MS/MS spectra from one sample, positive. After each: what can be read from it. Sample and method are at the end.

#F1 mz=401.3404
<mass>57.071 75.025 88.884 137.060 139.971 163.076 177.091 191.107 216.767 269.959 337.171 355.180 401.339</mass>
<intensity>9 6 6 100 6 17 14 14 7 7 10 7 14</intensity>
<annotation>"C4H9+" "" "" "C8H9O2+" "" "C10H11O2+" "C11H13O2+" "C12H15O2+" "" "" "" "" "C27H45O2+ precursor"</annotation>
Call: The ion is C27H45O2+. Retention time: 6.8 min.
Ranked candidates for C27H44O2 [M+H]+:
  CC(=CCCC1(C)CCc2cc(O)cc(C)c2O1)CCCC(C)CCCC(C)C 30%
  not listed 70%

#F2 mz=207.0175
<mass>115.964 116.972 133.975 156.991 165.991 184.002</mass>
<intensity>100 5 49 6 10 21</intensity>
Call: No confident match or formula. Retention time: 6.8 min.

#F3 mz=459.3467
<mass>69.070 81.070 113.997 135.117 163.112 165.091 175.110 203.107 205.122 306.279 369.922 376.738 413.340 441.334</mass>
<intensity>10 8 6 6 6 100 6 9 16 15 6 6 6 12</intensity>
<annotation>"C5H9+" "C6H9+" "" "C10H15+" "C11H15O+" "C10H13O2+" "" "C13H15O2+" "C13H17O2+" "" "" "" "C28H45O2+ loss of CH2O2" ""</annotation>
Call: The ion is C29H47O4+. Retention time: 6.9 min.

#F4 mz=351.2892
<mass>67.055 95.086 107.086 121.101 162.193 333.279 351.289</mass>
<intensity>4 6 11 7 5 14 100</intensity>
<annotation>"C5H7+" "C7H11+" "C8H11+" "C9H13+" "" "C22H37O2+ loss of H2O" "C22H39O3+ precursor"</annotation>
Call: The ion is C22H39O3+. Retention time: 7.0 min.
Ranked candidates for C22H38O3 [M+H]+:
  CIML A, CC1CCCCCCCCCCCCCC=CC(O)CC=CC(=O)O1 6%
  C=CC(C)CCC1OC2(CCC1C)CCC(C)C(C(C)CCC=O)O2 4%
  not listed 90%

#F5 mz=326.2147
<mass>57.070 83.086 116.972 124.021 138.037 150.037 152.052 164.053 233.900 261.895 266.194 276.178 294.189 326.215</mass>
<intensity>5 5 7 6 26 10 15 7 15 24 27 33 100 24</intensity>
<annotation>"C4H9+" "C6H11+" "" "C6H6NS+" "C7H8NS+" "C8H8NS+" "C8H10NS+" "C9H10NS+" "" "" "C16H28NS+ loss of C2H4O2" "C17H26NS+ loss of CH6O2" "C17H28NOS+ loss of CH4O" "C18H32NO2S+ precursor"</annotation>
Call: C18H32NO2S+; most likely C18H31NO2S as [M+H]+. No structure assigned. Retention time: 7.1 min.
Ranked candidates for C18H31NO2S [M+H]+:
  CCCCCCCCCCCCCc1scnc1C(=O)OC (in silico) 14%
  not listed 86%

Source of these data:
Source: Homo sapiens
Acquired on: Q Exactive
Time: day 0 of diet
Material: feces
Clinical group: rheumatoid arthritis
Treatment: Rox diet
Study: Pilot Data - Human Rheumatoid arthritis
Tags: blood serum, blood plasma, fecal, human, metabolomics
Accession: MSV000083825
